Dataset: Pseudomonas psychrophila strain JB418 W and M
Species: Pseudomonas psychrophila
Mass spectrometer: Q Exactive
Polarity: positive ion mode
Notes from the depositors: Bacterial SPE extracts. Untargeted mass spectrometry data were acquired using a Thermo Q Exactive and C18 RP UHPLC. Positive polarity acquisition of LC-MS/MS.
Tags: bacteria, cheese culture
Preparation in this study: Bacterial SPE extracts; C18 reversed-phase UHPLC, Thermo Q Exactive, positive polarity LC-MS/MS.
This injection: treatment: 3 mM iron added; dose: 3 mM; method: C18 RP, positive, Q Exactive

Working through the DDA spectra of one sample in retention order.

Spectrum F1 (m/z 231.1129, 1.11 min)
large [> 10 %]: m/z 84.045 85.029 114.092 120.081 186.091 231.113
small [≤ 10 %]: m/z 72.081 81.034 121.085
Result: Ion formula C13H15N2O2+; adduct and structure open.
Peak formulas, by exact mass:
- m/z 231.113 precursor
- m/z 186.091 C12H12NO+
- m/z 120.081 C8H10N+
- m/z 85.029 C4H5O2+
- m/z 84.045 C4H6NO+
- m/z 81.034 C5H5O+
- m/z 72.081 C4H10N+

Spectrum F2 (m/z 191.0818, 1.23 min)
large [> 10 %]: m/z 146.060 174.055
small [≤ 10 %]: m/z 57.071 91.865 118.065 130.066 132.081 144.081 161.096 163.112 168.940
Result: Ion formula C10H11N2O2+; adduct and structure open.
Peak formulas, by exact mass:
- m/z 174.055 C10H8NO2+
- m/z 146.060 C9H8NO+
- m/z 130.066 C9H8N+
- m/z 118.065 C8H8N+
Structure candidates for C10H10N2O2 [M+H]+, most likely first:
- 0.18 2-(2-hydroxy-3H-indol-3-yl)acetamide, NC(=O)CC1C(O)=Nc2ccccc21
- 0.05 2-hydroxy-3,4-dihydroquinoline-4-carboxamide, NC(=O)C1CC(O)=Nc2ccccc21
- 0.77 none of these

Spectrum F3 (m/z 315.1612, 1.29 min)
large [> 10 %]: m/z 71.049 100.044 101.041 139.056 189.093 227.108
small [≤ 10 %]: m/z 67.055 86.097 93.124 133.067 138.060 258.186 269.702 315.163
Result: Not annotated.

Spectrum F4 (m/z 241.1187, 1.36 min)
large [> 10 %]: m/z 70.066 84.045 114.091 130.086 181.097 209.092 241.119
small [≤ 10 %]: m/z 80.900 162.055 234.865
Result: Ion formula C11H17N2O4+; adduct and structure open.
Peak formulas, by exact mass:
- m/z 241.119 precursor
- m/z 209.092 C10H13N2O3+
- m/z 181.097 C9H13N2O2+
- m/z 162.055 C9H8NO2+
- m/z 130.086 C6H12NO2+
- m/z 114.091 C6H12NO+
- m/z 84.045 C4H6NO+
- m/z 70.066 C4H8N+
Structure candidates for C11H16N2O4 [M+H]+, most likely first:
- 0.13 COC(=O)C1CCCN1C(=O)C1CCC(=O)N1 (in silico)
- 0.87 none of these

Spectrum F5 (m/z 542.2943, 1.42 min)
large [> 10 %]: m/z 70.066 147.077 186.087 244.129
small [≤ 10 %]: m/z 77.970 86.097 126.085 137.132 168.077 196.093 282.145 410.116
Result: Likely formula C23H39N7O8 ([M+H]+, ion C23H40N7O8+).
Peak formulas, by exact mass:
- m/z 282.145 C13H20N3O4+
- m/z 244.129 C10H18N3O4+
- m/z 196.093 C5H14N3O5+
- m/z 186.087 C7H12N3O3+
- m/z 168.077 C7H10N3O2+
- m/z 147.077 C5H11N2O3+
- m/z 137.132 C10H17+
- m/z 86.097 C5H12N+
- m/z 70.066 C4H8N+
Structure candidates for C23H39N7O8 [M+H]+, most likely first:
- 0.10 CC(C)CC(NC(=O)CNC(=O)C(N)CCC(N)=O)C(=O)N1CCCC1C(=O)NC(CCC(N)=O)C(=O)O (in silico)
- 0.03 CCC(C)C(NC(=O)CNC(=O)C(N)CCC(N)=O)C(=O)N1CCCC1C(=O)NC(CCC(N)=O)C(=O)O (in silico)
- 0.87 none of these

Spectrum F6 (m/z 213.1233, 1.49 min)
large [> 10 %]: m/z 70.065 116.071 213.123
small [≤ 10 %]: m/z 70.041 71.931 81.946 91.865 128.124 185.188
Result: Likely formula C10H16N2O3 ([M+H]+, ion C10H17N2O3+).
Peak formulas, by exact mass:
- m/z 213.123 precursor
- m/z 116.071 C5H10NO2+
- m/z 70.065 C4H8N+
Structure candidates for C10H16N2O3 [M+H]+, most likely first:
- 0.27 Pro-Pro, O=C(O)C1CCCN1C(=O)C1CCCN1
- 0.73 none of these

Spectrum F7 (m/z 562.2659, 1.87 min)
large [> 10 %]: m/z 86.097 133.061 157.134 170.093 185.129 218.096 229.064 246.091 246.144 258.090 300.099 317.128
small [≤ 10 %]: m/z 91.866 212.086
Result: Likely formula C22H39N7O8S ([M+H]+, ion C22H40N7O8S+). Class: Carboxylic acids and derivatives.
Peak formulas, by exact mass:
- m/z 317.128 C12H21N4O4S+
- m/z 300.099 C16H10N7+
- m/z 185.129 C9H17N2O2+
- m/z 170.093 C7H12N3O2+
- m/z 157.134 C8H17N2O+
- m/z 133.061 C4H9N2O3+
- m/z 86.097 C5H12N+
Structure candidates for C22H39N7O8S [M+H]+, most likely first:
- 0.13 CSCCC(NC(=O)C(N)CC(N)=O)C(=O)NC(C)C(=O)NC(CC(C)C)C(=O)NC(CC(N)=O)C(=O)O (in silico)
- 0.87 none of these

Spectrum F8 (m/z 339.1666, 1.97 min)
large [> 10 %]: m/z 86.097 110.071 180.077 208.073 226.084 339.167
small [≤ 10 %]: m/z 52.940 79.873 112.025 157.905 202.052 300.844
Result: Likely formula C15H22N4O5 ([M+H]+, ion C15H23N4O5+).
Peak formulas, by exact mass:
- m/z 339.167 precursor
- m/z 226.084 C11H14O5+•
- m/z 208.073 C9H10N3O3+
- m/z 180.077 C8H10N3O2+
- m/z 112.025 CH6NO5+
- m/z 110.071 C5H8N3+
- m/z 86.097 C5H12N+

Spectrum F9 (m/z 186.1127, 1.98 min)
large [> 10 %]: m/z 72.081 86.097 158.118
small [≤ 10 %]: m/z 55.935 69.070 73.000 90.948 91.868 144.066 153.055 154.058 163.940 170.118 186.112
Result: Ion formula C9H16NO3+; adduct and structure open.
Peak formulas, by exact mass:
- m/z 186.112 precursor
- m/z 158.118 C8H16NO2+
- m/z 144.066 C6H10NO3+
- m/z 86.097 C5H12N+
- m/z 72.081 C4H10N+
- m/z 69.070 C5H9+

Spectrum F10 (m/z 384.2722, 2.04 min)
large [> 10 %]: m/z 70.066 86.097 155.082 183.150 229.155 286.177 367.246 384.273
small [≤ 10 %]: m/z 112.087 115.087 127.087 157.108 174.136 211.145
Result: Likely formula C17H33N7O3 ([M+H]+, ion C17H34N7O3+).
Peak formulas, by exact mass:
- m/z 384.273 precursor
- m/z 367.246 C17H31N6O3+
- m/z 286.177 C14H20N7+
- m/z 229.155 C11H21N2O3+
- m/z 211.145 C11H19N2O2+
- m/z 183.150 C10H19N2O+
- m/z 174.136 C6H16N5O+
- m/z 157.108 C6H13N4O+
- m/z 155.082 C7H11N2O2+
- m/z 127.087 C6H11N2O+
- m/z 115.087 C5H11N2O+
- m/z 112.087 C5H10N3+
- m/z 86.097 C5H12N+
- m/z 70.066 C4H8N+
Structure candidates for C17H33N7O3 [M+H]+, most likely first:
- 0.10 CCC(C)C(NC(=O)C1CCCN1)C(=O)NC(CCCNC(=N)N)C(N)=O (in silico)
- 0.03 CC(C)CC(NC(=O)C1CCCN1)C(=O)NC(CCCNC(=N)N)C(N)=O (in silico)
- 0.87 none of these

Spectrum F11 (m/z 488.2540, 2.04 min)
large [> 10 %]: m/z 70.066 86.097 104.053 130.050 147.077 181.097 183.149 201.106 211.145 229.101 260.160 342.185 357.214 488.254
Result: Likely formula C21H37N5O6S ([M+H]+, ion C21H38N5O6S+). Class: Polypeptides.
Peak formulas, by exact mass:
- m/z 488.254 precursor
- m/z 357.214 C16H29N4O5+
- m/z 342.185 C16H28N3O3S+
- m/z 260.160 C11H22N3O4+
- m/z 211.145 C11H19N2O2+
- m/z 201.106 C9H17N2OS+
- m/z 183.149 C10H19N2O+
- m/z 181.097 C9H13N2O2+
- m/z 147.077 C5H11N2O3+
- m/z 130.050 C5H8NO3+
- m/z 104.053 C4H10NS+
- m/z 86.097 C5H12N+
- m/z 70.066 C4H8N+
Structure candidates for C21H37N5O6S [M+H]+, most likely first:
- 0.09 CCC(C)C(NC(=O)C1CCCN1C(=O)C(N)CCSC)C(=O)NC(CCC(N)=O)C(=O)O (in silico)
- 0.03 CSCCC(N)C(=O)N1CCCC1C(=O)NC(CC(C)C)C(=O)NC(CCC(N)=O)C(=O)O (in silico)
- 0.88 none of these

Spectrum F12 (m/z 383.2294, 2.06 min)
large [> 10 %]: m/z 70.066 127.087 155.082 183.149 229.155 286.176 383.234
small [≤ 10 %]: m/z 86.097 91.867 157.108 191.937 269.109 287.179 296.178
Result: Likely formula C18H30N4O5 ([M+H]+, ion C18H31N4O5+). Class: Polypeptides.
Peak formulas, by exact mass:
- m/z 286.176 C13H24N3O4+
- m/z 229.155 C11H21N2O3+
- m/z 183.149 C10H19N2O+
- m/z 157.108 C6H13N4O+
- m/z 155.082 C7H11N2O2+
- m/z 127.087 C6H11N2O+
- m/z 86.097 C5H12N+
- m/z 70.066 C4H8N+
Structure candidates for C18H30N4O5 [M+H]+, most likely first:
- 0.10 CC(C)CC(NC(=O)C1CCCN1C(=O)C1CCCN1C(=O)CN)C(=O)O (in silico)
- 0.06 CCC(C)C(NC(=O)C1CCCN1C(=O)C1CCCN1C(=O)CN)C(=O)O (in silico)
- 0.84 none of these

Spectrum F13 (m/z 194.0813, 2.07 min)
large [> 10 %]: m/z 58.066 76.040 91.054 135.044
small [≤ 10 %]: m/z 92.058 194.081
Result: Phenylacetylglycine, O=C(O)CNC(=O)Cc1ccccc1; C10H11NO3, [M+H]+. No standard was run.
Peak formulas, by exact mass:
- m/z 194.081 precursor
- m/z 135.044 C8H7O2+
- m/z 91.054 C7H7+ benzyl/tropylium
- m/z 76.040 C2H6NO2+
- m/z 58.066 C3H8N+
Structure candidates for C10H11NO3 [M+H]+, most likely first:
- 0.93 Phenylacetylglycine, O=C(O)CNC(=O)Cc1ccccc1
- 0.07 none of these

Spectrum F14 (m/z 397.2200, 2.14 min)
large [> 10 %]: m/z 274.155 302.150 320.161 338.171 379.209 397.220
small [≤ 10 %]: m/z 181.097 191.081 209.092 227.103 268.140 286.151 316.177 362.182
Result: Tentative composition C17H29N6O5+.
Peak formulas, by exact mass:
- m/z 397.220 precursor
- m/z 379.209 C17H27N6O4+
- m/z 362.182 C17H24N5O4+
- m/z 338.171 C16H24N3O5+
- m/z 320.161 C16H22N3O4+
- m/z 316.177 C16H22N5O2+
- m/z 302.150 C16H20N3O3+
- m/z 286.151 C11H20N5O4+
- m/z 274.155 C15H20N3O2+
- m/z 268.140 C11H18N5O3+
- m/z 227.103 C10H15N2O4+
- m/z 209.092 C10H13N2O3+
- m/z 191.081 C10H11N2O2+
- m/z 181.097 C9H13N2O2+

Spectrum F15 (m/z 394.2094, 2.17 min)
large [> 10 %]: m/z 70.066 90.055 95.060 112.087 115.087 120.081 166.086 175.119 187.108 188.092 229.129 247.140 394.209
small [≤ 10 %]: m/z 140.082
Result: Likely formula C18H27N5O5 ([M+H]+, ion C18H28N5O5+). Class: Polypeptides.
Peak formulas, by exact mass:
- m/z 394.209 precursor
- m/z 247.140 C9H19N4O4+
- m/z 229.129 C9H17N4O3+
- m/z 188.092 C8H14NO4+
- m/z 187.108 C8H15N2O3+
- m/z 175.119 C6H15N4O2+
- m/z 166.086 C9H12NO2+
- m/z 140.082 C6H10N3O+
- m/z 120.081 C8H10N+
- m/z 115.087 C5H11N2O+
- m/z 112.087 C5H10N3+
- m/z 95.060 C5H7N2+
- m/z 90.055 C3H8NO2+
- m/z 70.066 C4H8N+
Structure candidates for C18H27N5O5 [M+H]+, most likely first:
- 0.12 CC(O)C(=O)NC(CCCNC(=N)N)C(=O)NC(Cc1ccccc1)C(=O)O (in silico)
- 0.88 none of these

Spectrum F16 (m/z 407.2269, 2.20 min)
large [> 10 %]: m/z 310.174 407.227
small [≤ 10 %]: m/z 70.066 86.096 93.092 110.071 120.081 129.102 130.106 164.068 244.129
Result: Likely formula C18H32N4O5 ([M+Na]+, ion C18H32N4NaO5+). Another ion of the same compound would help confirm this.
Peak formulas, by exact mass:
- m/z 407.227 precursor
- m/z 310.174 C13H25N3NaO4+
- m/z 244.129 C10H18N3O4+
- m/z 129.102 C6H13N2O+
- m/z 120.081 C8H10N+
- m/z 110.071 C5H8N3+
- m/z 86.096 C5H12N+
- m/z 70.066 C4H8N+

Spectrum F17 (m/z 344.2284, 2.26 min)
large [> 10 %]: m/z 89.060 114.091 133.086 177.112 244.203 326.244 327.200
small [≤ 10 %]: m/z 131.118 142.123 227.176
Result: Ion formula C14H34NO8+; adduct and structure open.
Peak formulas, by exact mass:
- m/z 177.112 C8H17O4+
- m/z 133.086 C6H13O3+
- m/z 89.060 C4H9O2+

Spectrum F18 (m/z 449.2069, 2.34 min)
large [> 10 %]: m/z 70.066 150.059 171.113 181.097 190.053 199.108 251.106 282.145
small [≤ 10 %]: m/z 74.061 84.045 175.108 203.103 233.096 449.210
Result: Likely formula C18H32N4O7S ([M+H]+, ion C18H33N4O7S+).
Peak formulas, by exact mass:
- m/z 449.210 precursor
- m/z 282.145 C13H20N3O4+
- m/z 251.106 C9H19N2O4S+
- m/z 203.103 C8H15N2O4+
- m/z 199.108 C9H15N2O3+
- m/z 190.053 C7H12NO3S+
- m/z 181.097 C9H13N2O2+
- m/z 175.108 C7H15N2O3+
- m/z 171.113 C8H15N2O2+
- m/z 150.059 C5H12NO2S+
- m/z 84.045 C4H6NO+
- m/z 74.061 C3H8NO+
- m/z 70.066 C4H8N+
Structure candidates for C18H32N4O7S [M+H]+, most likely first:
- 0.13 CSCCC(NC(=O)C(NC(=O)C(NC(=O)C1CCCN1)C(C)O)C(C)O)C(=O)O (in silico)
- 0.87 none of these

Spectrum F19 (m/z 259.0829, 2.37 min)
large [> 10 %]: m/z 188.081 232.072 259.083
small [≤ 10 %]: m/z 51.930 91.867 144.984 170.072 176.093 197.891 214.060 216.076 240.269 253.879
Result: Likely formula C12H10N4O3 ([M+H]+, ion C12H11N4O3+). Class: Pteridines and derivatives.
Peak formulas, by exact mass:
- m/z 259.083 precursor
- m/z 232.072 C11H10N3O3+
- m/z 214.060 C11H8N3O2+
- m/z 188.081 C10H10N3O+
- m/z 170.072 C10H8N3+
Structure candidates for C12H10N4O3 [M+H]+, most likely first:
- 0.09 8-methoxy-7-methyl-1H-benzo[g]pteridine-2,4-dione, COc1cc2nc3[nH]c(=O)[nH]c(=O)c3nc2cc1C
- 0.07 11-hydroxylumichrome, Cc1cc2nc3[nH]c(=O)[nH]c(=O)c3nc2cc1CO
- 0.84 none of these

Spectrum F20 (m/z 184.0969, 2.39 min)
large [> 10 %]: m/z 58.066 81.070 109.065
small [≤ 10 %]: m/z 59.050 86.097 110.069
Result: Ion formula C9H14NO3+; adduct and structure open.
Peak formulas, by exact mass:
- m/z 109.065 C7H9O+
- m/z 86.097 C5H12N+
- m/z 81.070 C6H9+
- m/z 58.066 C3H8N+
Structure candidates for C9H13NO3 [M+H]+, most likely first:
- 0.09 3,4,5,6-Tetrahydrohippurate, O=C(O)CNC(=O)C1=CCCCC1
- 0.05 O=C(O)CNC(=O)C=C1CCCC1 (in silico)
- 0.86 none of these

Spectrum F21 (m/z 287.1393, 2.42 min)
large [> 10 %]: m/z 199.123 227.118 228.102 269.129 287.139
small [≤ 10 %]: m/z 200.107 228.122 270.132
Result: Likely formula C16H18N2O3 ([M+H]+, ion C16H19N2O3+).
Peak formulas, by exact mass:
- m/z 287.139 precursor
- m/z 269.129 C16H17N2O2+
- m/z 228.102 C14H14NO2+
- m/z 227.118 C14H15N2O+
- m/z 200.107 C13H14NO+
- m/z 199.123 C13H15N2+

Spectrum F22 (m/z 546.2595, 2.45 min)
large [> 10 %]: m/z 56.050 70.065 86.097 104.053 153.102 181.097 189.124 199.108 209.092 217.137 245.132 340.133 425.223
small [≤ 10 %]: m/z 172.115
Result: Likely formula C23H39N5O8S ([M+H]+, ion C23H40N5O8S+). Class: Polypeptides.
Peak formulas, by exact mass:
- m/z 425.223 C20H33N4O4S+
- m/z 340.133 C15H22N3O4S+
- m/z 217.137 C10H21N2OS+
- m/z 209.092 C10H13N2O3+
- m/z 199.108 C9H15N2O3+
- m/z 189.124 C8H17N2O3+
- m/z 181.097 C9H13N2O2+
- m/z 172.115 C9H18NS+
- m/z 153.102 C8H13N2O+
- m/z 104.053 C4H10NS+
- m/z 86.097 C5H12N+
- m/z 70.065 C4H8N+
- m/z 56.050 C3H6N+
Structure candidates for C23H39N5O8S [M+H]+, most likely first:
- 0.12 CSCCC(NC(=O)C1CCCN1C(=O)C(N)CCC(=O)O)C(=O)NC(CC(C)C)C(=O)NCC(=O)O (in silico)
- 0.04 CCC(C)C(NC(=O)C(CCSC)NC(=O)C1CCCN1C(=O)C(N)CCC(=O)O)C(=O)NCC(=O)O (in silico)
- 0.84 none of these

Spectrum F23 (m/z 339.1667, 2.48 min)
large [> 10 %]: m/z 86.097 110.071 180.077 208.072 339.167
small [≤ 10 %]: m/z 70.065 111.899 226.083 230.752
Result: Likely formula C15H22N4O5 ([M+H]+, ion C15H23N4O5+).
Peak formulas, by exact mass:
- m/z 339.167 precursor
- m/z 226.083 C9H12N3O4+
- m/z 208.072 C9H10N3O3+
- m/z 180.077 C8H10N3O2+
- m/z 110.071 C5H8N3+
- m/z 86.097 C5H12N+
- m/z 70.065 C4H8N+

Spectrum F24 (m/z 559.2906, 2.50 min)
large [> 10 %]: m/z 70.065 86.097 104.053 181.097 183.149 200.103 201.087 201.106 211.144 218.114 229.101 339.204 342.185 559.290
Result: Likely formula C24H42N6O7S ([M+H]+, ion C24H43N6O7S+).
Peak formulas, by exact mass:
- m/z 559.290 precursor
- m/z 342.185 C16H28N3O3S+
- m/z 339.204 C16H27N4O4+
- m/z 218.114 C8H16N3O4+
- m/z 211.144 C11H19N2O2+
- m/z 201.106 C9H17N2OS+
- m/z 201.087 C8H13N2O4+
- m/z 200.103 C8H14N3O3+
- m/z 183.149 C10H19N2O+
- m/z 181.097 C9H13N2O2+
- m/z 104.053 C4H10NS+
- m/z 86.097 C5H12N+
- m/z 70.065 C4H8N+
Structure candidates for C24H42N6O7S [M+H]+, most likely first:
- 0.29 CCC(C)C(NC(=O)C1CCCN1C(=O)C(N)CCSC)C(=O)NC(CCC(N)=O)C(=O)NC(C)C(=O)O
- 0.05 CSCCC(N)C(=O)N1CCCC1C(=O)NC(CC(C)C)C(=O)NC(CCC(N)=O)C(=O)NC(C)C(=O)O (in silico)
- 0.66 none of these

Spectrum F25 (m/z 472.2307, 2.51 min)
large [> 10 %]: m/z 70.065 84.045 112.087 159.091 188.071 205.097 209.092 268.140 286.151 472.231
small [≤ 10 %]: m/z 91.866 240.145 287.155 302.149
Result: Likely formula C22H29N7O5 ([M+H]+, ion C22H30N7O5+).
Peak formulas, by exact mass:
- m/z 472.231 precursor
- m/z 286.151 C11H20N5O4+
- m/z 268.140 C11H18N5O3+
- m/z 240.145 C10H18N5O2+
- m/z 209.092 C10H13N2O3+
- m/z 205.097 C11H13N2O2+
- m/z 188.071 C11H10NO2+
- m/z 159.091 C10H11N2+
- m/z 112.087 C5H10N3+
- m/z 84.045 C4H6NO+
- m/z 70.065 C4H8N+

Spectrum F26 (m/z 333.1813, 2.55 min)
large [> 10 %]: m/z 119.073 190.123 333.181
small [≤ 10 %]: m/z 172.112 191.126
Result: Likely formula C18H24N2O4 ([M+H]+, ion C18H25N2O4+).
Peak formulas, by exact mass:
- m/z 333.181 precursor
- m/z 190.123 C12H16NO+
- m/z 172.112 C12H14N+
- m/z 119.073 C8H9N+•

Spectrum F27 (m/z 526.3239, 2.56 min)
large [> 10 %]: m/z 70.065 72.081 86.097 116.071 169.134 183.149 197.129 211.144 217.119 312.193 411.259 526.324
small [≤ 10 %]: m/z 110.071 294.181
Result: Likely formula C25H43N5O7 ([M+H]+, ion C25H44N5O7+).
Peak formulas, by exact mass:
- m/z 526.324 precursor
- m/z 312.193 C15H26N3O4+
- m/z 294.181 C15H24N3O3+
- m/z 217.119 C9H17N2O4+
- m/z 211.144 C11H19N2O2+
- m/z 197.129 C10H17N2O2+
- m/z 183.149 C10H19N2O+
- m/z 169.134 C9H17N2O+
- m/z 116.071 C5H10NO2+
- m/z 110.071 C5H8N3+
- m/z 86.097 C5H12N+
- m/z 72.081 C4H10N+
- m/z 70.065 C4H8N+

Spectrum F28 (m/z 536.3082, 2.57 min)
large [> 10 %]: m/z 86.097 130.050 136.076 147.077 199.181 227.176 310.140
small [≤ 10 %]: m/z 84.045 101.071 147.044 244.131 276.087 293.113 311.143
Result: Likely formula C26H41N5O7 ([M+H]+, ion C26H42N5O7+). Class: Polypeptides.
Peak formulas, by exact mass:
- m/z 310.140 C14H20N3O5+
- m/z 293.113 C14H17N2O5+
- m/z 276.087 C14H14NO5+
- m/z 227.176 C12H23N2O2+
- m/z 199.181 C11H23N2O+
- m/z 147.077 C5H11N2O3+
- m/z 147.044 C9H7O2+
- m/z 136.076 C8H10NO+
- m/z 130.050 C5H8NO3+
- m/z 101.071 C4H9N2O+
- m/z 86.097 C5H12N+
- m/z 84.045 C4H6NO+

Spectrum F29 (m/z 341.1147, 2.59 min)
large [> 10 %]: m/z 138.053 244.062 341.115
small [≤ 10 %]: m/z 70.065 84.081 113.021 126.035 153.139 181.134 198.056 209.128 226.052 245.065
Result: Likely formula C13H22N2O5S ([M+Na]+, ion C13H22N2NaO5S+). Another ion of the same compound would help confirm this.
Peak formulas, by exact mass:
- m/z 341.115 precursor
- m/z 244.062 C8H15NNaO4S+
- m/z 209.128 C11H17N2O2+
- m/z 198.056 C7H13NNaO2S+
- m/z 181.134 C10H17N2O+
- m/z 153.139 C9H17N2+
- m/z 138.053 C5H9NNaO2+
- m/z 84.081 C5H10N+
- m/z 70.065 C4H8N+

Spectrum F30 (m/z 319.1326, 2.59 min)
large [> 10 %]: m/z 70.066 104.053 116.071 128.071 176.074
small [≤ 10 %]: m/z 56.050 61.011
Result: Likely formula C13H22N2O5S ([M+H]+, ion C13H23N2O5S+). Class: Carboxylic acids and derivatives.
Peak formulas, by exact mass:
- m/z 176.074 C7H14NO2S+
- m/z 128.071 C6H10NO2+
- m/z 116.071 C5H10NO2+
- m/z 104.053 C4H10NS+
- m/z 70.066 C4H8N+
- m/z 61.011 C2H5S+
- m/z 56.050 C3H6N+
Structure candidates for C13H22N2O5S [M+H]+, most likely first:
- 0.18 CSCCC(NC(=O)C(C)O)C(=O)N1CCCC1C(=O)O (in silico)
- 0.82 none of these

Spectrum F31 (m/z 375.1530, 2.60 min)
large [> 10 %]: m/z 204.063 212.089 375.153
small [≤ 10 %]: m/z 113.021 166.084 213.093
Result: Likely formula C17H24N2O6 ([M+Na]+, ion C17H24N2NaO6+).
Peak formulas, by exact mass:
- m/z 375.153 precursor
- m/z 212.089 C8H15NNaO4+
- m/z 204.063 C9H11NNaO3+
- m/z 113.021 C3H6NaO3+
Structure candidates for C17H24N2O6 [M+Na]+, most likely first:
- 0.23 CC(O)C(=O)NC(C(=O)NC(Cc1ccc(O)cc1)C(=O)O)C(C)C (in silico)
- 0.77 none of these

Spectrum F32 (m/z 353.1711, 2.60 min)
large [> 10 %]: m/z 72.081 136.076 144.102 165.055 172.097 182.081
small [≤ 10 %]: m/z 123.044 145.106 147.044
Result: Level 3: related to the [M+H]+ ion of a known compound, CCCCC(=O)NC(Cc1ccc(O)cc1)C(=O)O, with +C3H5NO2 (+87.0320 Da). So [M+H]+ of C17H24N2O6. Treat the relationship as a lead only.
Peak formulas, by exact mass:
- m/z 182.081 C9H12NO3+
- m/z 172.097 C8H14NO3+
- m/z 165.055 C9H9O3+
- m/z 147.044 C9H7O2+
- m/z 144.102 C7H14NO2+
- m/z 136.076 C8H10NO+
- m/z 123.044 C7H7O2+
- m/z 72.081 C4H10N+

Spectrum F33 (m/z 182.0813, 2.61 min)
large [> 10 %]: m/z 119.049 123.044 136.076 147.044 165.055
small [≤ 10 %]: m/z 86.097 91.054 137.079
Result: Neutral formula C9H11NO3 ([M+H]+); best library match Tyrosine, SMILES NC(Cc1ccc(O)cc1)C(=O)O. Co-elutes with F32, which gives this ion as a fragment: possibly formed in the source.
Peak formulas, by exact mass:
- m/z 165.055 C9H9O3+
- m/z 147.044 C9H7O2+
- m/z 136.076 C8H10NO+
- m/z 123.044 C7H7O2+
- m/z 119.049 C8H7O+
- m/z 91.054 C7H7+
